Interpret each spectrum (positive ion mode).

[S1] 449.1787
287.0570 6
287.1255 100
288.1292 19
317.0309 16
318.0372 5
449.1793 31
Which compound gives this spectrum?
C21H30NaO9+; most likely C21H30O9 as [M+Na]+. No structure assigned. Estimated probability 0.92. RT 230 s.
Peak formulas, by exact mass: 287.1255 C15H20NaO4+ | 449.1793 precursor

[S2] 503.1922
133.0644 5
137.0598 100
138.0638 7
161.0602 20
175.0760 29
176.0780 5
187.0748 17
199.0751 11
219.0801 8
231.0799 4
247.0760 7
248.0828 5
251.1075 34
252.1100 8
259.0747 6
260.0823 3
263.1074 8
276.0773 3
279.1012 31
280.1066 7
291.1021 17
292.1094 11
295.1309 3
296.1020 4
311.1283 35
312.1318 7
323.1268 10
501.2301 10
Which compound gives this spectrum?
Neutral formula C26H32O11 ([M+H-H2O]+); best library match Dehydrodiconiferyl alcohol 4-O-beta-D-glucopyranoside, SMILES COc1cc(C2Oc3c(OC)cc(C=CCO)cc3C2CO)ccc1OC1OC(CO)C(O)C(O)C1O. No standard was run, so an isomer is possible. RT 227 s.
Peak formulas, by exact mass: 133.0644 C9H9O+ | 137.0598 C8H9O2+ | 161.0602 C10H9O2+ | 175.0760 C11H11O2+ | 187.0748 C12H11O2+ | 199.0751 C13H11O2+ | 219.0801 C16H11O+ | 231.0799 C17H11O+ | 247.0760 C17H11O2+ | 251.1075 C17H15O2+ | 259.0747 C18H11O2+ | 263.1074 C18H15O2+ | 279.1012 C18H15O3+ | 291.1021 C19H15O3+ | 292.1094 C19H16O3+• | 311.1283 C19H19O4+

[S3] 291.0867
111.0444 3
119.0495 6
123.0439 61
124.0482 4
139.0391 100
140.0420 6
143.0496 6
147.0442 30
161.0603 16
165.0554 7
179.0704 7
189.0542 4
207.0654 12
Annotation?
[M+H]+, C15H14O6, Oc1cc(O)c2c(c1)OC(c1ccc(O)c(O)c1)C(O)C2, epicatechin [level 2] Alternative with the same formula: 3`,4,4`,5,7-Pentahydroxyflavan (Oc1cc(O)c2c(c1)OC(c1ccc(O)c(O)c1)CC2O). RT 187 s.
Peak formulas, by exact mass: 111.0444 C6H7O2+ | 119.0495 C8H7O+ | 123.0439 C7H7O2+ | 139.0391 C7H7O3+ | 143.0496 C10H7O+ | 147.0442 C9H7O2+ | 161.0603 C10H9O2+ | 165.0554 C9H9O3+ | 179.0704 C10H11O3+ | 189.0542 C11H9O3+ | 207.0654 C11H11O4+ loss of C4H4O2

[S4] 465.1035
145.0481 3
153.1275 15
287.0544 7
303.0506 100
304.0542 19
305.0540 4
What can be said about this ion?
Ion formula C21H21O12+; adduct and structure open. Estimated probability 1.00. RT 229 s.
Peak formulas, by exact mass: 287.0544 C15H11O6+ | 303.0506 C15H11O7+

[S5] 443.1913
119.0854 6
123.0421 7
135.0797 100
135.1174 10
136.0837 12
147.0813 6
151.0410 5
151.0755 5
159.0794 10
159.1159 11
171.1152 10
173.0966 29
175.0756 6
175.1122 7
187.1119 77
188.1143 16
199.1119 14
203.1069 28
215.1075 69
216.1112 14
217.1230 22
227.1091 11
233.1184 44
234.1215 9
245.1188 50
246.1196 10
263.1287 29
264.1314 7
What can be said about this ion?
C21H31O10+; most likely C21H30O10 as [M+H]+. No structure assigned. Estimated probability 0.98. RT 223 s.
Possible structures for C21H30O10 [M+H]+ (probability): CC(C=CC1(O)C(C)=CC(=O)CC1(C)COC1OC(CO)C(O)C(O)C1O)=CC(=O)O (0.08) | CC(C=CC1(O)C(COC2OC(CO)C(O)C(O)C2O)=CC(=O)CC1(C)C)=CC(=O)O (0.05) | not listed (0.87)
Peak formulas, by exact mass: 119.0854 C9H11+ | 135.0797 C9H11O+ | 135.1174 C10H15+ | 147.0813 C10H11O+ | 151.0755 C9H11O2+ | 173.0966 C12H13O+ | 175.0756 C11H11O2+ | 175.1122 C12H15O+ | 187.1119 C13H15O+ | 199.1119 C14H15O+ | 203.1069 C13H15O2+ | 215.1075 C14H15O2+ | 217.1230 C14H17O2+ | 233.1184 C14H17O3+ | 263.1287 C15H19O4+

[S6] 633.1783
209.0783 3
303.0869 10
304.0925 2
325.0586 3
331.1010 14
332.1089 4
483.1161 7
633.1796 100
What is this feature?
Neohesperidin, COc1ccc(C2CC(=O)c3c(O)cc(OC4OC(CO)C(O)C(O)C4OC4OC(C)C(O)C(O)C4O)cc3O2)cc1O or a close isomer (C28H34O15, [M+Na]+). Class: Flavonoids. Another ion of the same compound would help confirm this. Estimated probability 0.92. RT 245 s.
Peak formulas, by exact mass: 209.0783 C9H14NaO4+ | 303.0869 C16H15O6+ | 331.1010 C12H20NaO9+ | 633.1796 precursor

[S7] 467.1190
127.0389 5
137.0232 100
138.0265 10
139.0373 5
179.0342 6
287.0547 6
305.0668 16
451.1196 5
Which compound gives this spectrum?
C21H23O12+; most likely C21H22O12 as [M+H]+. No structure assigned. Estimated probability 0.96. RT 185 s.
Peak formulas, by exact mass: 127.0389 C6H7O3+ | 137.0232 C7H5O3+ | 179.0342 C9H7O4+ | 287.0547 C15H11O6+ | 305.0668 C15H13O7+

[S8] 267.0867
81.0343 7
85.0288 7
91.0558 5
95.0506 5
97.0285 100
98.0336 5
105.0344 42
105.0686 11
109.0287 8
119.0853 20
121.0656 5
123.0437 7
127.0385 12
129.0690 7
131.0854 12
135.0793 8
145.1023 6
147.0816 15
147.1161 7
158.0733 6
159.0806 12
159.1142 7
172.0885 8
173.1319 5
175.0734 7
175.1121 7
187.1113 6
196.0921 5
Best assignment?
Ion formula C13H15O6+; adduct and structure open. Estimated probability 0.95. RT 191 s.
Peak formulas, by exact mass: 81.0343 C5H5O+ | 85.0288 C4H5O2+ | 97.0285 C5H5O2+ | 105.0344 C7H5O+ | 109.0287 C6H5O2+ | 119.0853 C9H11+ | 121.0656 C8H9O+ | 123.0437 C7H7O2+ | 127.0385 C6H7O3+ | 131.0854 C10H11+ | 145.1023 C11H13+ | 147.0816 C10H11O+ | 159.0806 C11H11O+

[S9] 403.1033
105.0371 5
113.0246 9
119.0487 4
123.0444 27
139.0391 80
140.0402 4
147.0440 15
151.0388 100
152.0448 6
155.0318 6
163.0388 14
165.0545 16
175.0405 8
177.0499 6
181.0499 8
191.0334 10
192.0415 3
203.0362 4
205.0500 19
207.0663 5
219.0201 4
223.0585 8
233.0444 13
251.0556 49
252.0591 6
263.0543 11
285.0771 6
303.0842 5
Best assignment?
C20H19O9+; most likely C20H18O9 as [M+H]+. No structure assigned. Estimated probability 0.96. RT 205 s.
Possible structures for C20H18O9 [M+H]+ (probability): O=C1COC(Cc2c(O)cc(O)c3c2OC(c2ccc(O)c(O)c2)C(O)C3)=C1O (0.15) | O=C1COC(Cc2c(O)cc3c(c2O)CC(O)C(c2ccc(O)c(O)c2)O3)=C1O (0.10) | not listed (0.75)
Peak formulas, by exact mass: 123.0444 C7H7O2+ | 139.0391 C7H7O3+ | 147.0440 C9H7O2+ | 151.0388 C8H7O3+ | 163.0388 C9H7O3+ | 165.0545 C9H9O3+ | 181.0499 C9H9O4+ | 191.0334 C10H7O4+ | 205.0500 C11H9O4+ | 207.0663 C11H11O4+ | 233.0444 C12H9O5+ | 251.0556 C12H11O6+ | 263.0543 C13H11O6+ | 285.0771 C16H13O5+

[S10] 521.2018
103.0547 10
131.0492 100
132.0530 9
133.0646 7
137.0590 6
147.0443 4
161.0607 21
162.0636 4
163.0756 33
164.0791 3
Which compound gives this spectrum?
Ion formula C26H33O11+; adduct and structure open. Estimated probability 1.00. RT 198 s.
Peak formulas, by exact mass: 103.0547 C8H7+ | 131.0492 C9H7O+ | 133.0646 C9H9O+ | 137.0590 C8H9O2+ | 161.0607 C10H9O2+ | 163.0756 C10H11O2+

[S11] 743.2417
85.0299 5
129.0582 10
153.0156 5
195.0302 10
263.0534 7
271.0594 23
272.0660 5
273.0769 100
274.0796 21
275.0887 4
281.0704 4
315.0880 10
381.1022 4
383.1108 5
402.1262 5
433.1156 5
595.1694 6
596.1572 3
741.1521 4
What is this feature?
Not annotated. RT 208 s.

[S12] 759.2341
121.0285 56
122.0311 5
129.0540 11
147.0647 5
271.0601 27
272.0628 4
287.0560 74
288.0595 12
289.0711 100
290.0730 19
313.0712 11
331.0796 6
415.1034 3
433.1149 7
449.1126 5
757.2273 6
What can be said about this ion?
C33H43O20+; most likely C33H42O20 as [M+H]+. No structure assigned. Estimated probability 0.95. RT 199 s.
Peak formulas, by exact mass: 121.0285 C7H5O2+ | 129.0540 C6H9O3+ | 147.0647 C6H11O4+ | 271.0601 C15H11O5+ | 287.0560 C15H11O6+ | 289.0711 C15H13O6+ | 313.0712 C17H13O6+ | 433.1149 C21H21O10+ | 449.1126 C14H25O16+

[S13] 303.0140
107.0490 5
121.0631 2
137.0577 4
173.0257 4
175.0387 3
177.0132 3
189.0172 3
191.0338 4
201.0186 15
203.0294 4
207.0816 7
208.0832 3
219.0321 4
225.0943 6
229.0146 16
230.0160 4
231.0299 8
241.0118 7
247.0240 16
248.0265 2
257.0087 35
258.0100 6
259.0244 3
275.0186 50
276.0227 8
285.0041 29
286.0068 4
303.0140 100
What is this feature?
[M+H]+ of Ellagic acid (C14H6O8); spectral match. O=c1oc2c(O)c(O)cc3c(=O)oc4c(O)c(O)cc1c4c23. RT 225 s.
Peak formulas, by exact mass: 231.0299 C12H7O5+ loss of C2O3 | 247.0240 C12H7O6+ loss of C2O2 | 259.0244 C13H7O6+ loss of CO2 | 275.0186 C13H7O7+ loss of CO | 303.0140 precursor

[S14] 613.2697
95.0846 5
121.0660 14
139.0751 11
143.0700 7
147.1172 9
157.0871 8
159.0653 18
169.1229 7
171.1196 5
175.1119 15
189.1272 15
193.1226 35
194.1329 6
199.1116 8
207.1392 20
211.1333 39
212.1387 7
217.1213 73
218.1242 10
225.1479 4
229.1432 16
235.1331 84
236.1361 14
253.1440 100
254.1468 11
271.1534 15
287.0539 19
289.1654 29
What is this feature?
Ion formula C26H45O16+; adduct and structure open. Estimated probability 0.97. RT 216 s.
Peak formulas, by exact mass: 139.0751 C8H11O2+ | 143.0700 C7H11O3+ | 147.1172 C11H15+ | 159.0653 C7H11O4+ | 169.1229 C10H17O2+ | 175.1119 C12H15O+ | 189.1272 C13H17O+ | 193.1226 C12H17O2+ | 199.1116 C14H15O+ | 211.1333 C12H19O3+ | 225.1479 C13H21O3+ | 229.1432 C12H21O4+ | 235.1331 C14H19O3+ | 253.1440 C14H21O4+ | 271.1534 C14H23O5+ | 289.1654 C14H25O6+

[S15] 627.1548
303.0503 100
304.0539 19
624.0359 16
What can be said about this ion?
Ion formula C27H31O17+; adduct and structure open. Class: Flavonoids. Estimated probability 0.99. RT 211 s.
Possible structures (probability): Delphinidin 3,5-diglucoside, OCC1OC(Oc2cc3c(OC4OC(CO)C(O)C(O)C4O)cc(O)cc3[o+]c2-c2cc(O)c(O)c(O)c2)C(O)C(O)C1O as [M]+ (0.13) | q-Gal-glu, O=c1c(OC2OC(CO)C(O)C(O)C2O)c(-c2ccc(O)c(O)c2)oc2cc(OC3OC(CO)C(O)C(O)C3O)cc(O)c12 as [M+H]+ (0.08) | not listed (0.79)
Peak formulas, by exact mass: 303.0503 C15H11O7+

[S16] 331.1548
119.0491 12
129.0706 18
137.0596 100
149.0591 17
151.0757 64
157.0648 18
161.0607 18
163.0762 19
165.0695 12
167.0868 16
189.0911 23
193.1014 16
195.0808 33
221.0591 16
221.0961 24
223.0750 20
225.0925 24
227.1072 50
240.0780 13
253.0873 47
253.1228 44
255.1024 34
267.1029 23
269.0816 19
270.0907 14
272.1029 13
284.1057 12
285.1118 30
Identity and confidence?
Ion formula C19H23O5+; adduct and structure open. Estimated probability 1.00. RT 227 s.
Peak formulas, by exact mass: 119.0491 C8H7O+ | 129.0706 C10H9+ | 137.0596 C8H9O2+ | 149.0591 C9H9O2+ | 151.0757 C9H11O2+ | 157.0648 C11H9O+ | 161.0607 C10H9O2+ | 163.0762 C10H11O2+ | 165.0695 C13H9+ | 189.0911 C12H13O2+ | 193.1014 C15H13+ | 195.0808 C14H11O+ | 221.0961 C16H13O+ | 227.1072 C15H15O2+ | 240.0780 C15H12O3+• | 253.1228 C17H17O2+ loss of C2H6O3 | 255.1024 C16H15O3+ loss of C3H8O2 | 267.1029 C17H15O3+ loss of C2H8O2 | 269.0816 C16H13O4+ loss of C3H10O | 284.1057 C17H16O4+• | 285.1118 C17H17O4+ loss of C2H6O

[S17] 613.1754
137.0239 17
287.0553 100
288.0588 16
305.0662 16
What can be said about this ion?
Ion formula C27H33O16+; adduct and structure open. Estimated probability 1.00. RT 187 s.
Peak formulas, by exact mass: 137.0239 C7H5O3+ | 287.0553 C15H11O6+ | 305.0662 C15H13O7+

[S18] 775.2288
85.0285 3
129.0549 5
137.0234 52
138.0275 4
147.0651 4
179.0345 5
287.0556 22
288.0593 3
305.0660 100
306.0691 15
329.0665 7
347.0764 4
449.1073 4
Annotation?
C33H43O21+; most likely C33H42O21 as [M+H]+. No structure assigned. Estimated probability 0.98. RT 181 s.
Peak formulas, by exact mass: 129.0549 C6H9O3+ | 137.0234 C7H5O3+ | 147.0651 C6H11O4+ | 179.0345 C9H7O4+ | 287.0556 C15H11O6+ | 305.0660 C15H13O7+ | 329.0665 C17H13O7+ | 449.1073 C21H21O11+

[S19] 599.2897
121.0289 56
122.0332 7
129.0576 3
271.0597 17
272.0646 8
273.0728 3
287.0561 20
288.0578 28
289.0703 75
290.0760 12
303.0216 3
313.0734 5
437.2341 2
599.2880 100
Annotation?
Unknown. RT 203 s.

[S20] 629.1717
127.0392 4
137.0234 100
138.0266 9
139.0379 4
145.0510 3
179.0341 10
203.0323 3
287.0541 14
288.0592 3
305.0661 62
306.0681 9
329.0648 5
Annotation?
Ion formula C27H33O17+; adduct and structure open. Class: Flavonoids. Estimated probability 1.00. RT 185 s.
Peak formulas, by exact mass: 137.0234 C7H5O3+ | 179.0341 C9H7O4+ | 305.0661 C15H13O7+ | 329.0648 C17H13O7+

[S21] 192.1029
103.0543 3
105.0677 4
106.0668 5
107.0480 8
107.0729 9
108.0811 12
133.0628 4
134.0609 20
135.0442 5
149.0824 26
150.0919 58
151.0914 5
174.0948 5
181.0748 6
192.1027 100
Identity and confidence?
Ion formula C11H14NO2+; adduct and structure open. Estimated probability 1.00. RT 163 s.
Peak formulas, by exact mass: 103.0543 C8H7+ loss of C3H7NO2 | 107.0729 C7H9N+• | 108.0811 C7H10N+ loss of C4H4O2 | 134.0609 C8H8NO+ loss of C3H6O | 135.0442 C8H7O2+ loss of C3H7N | 150.0919 C9H12NO+ loss of C2H2O | 192.1027 precursor

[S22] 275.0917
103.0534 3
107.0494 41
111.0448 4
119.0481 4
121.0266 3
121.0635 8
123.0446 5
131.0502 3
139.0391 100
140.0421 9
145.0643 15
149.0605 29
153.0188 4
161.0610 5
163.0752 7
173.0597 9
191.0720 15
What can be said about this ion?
Neutral formula C15H14O5 ([M+H]+); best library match Afzelechin, SMILES Oc1ccc(C2Oc3cc(O)cc(O)c3CC2O)cc1. RT 207 s.
Peak formulas, by exact mass: 103.0534 C8H7+ | 107.0494 C7H7O+ hydroxybenzyl | 111.0448 C6H7O2+ | 123.0446 C7H7O2+ | 139.0391 C7H7O3+ | 145.0643 C10H9O+ | 149.0605 C9H9O2+ | 163.0752 C10H11O2+ | 173.0597 C11H9O2+

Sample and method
Source given for the study: food metagenome
Mass spectrometer: maXis
Preparation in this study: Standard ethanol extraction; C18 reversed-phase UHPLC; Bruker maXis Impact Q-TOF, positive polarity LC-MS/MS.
Sample: material: raspberry; method: C18 RP-UHPLC, positive mode LC-MS/MS, Bruker maXis Impact; extract: ethanol
Data set: GFOP - Food - Plate2 fruit vegetable
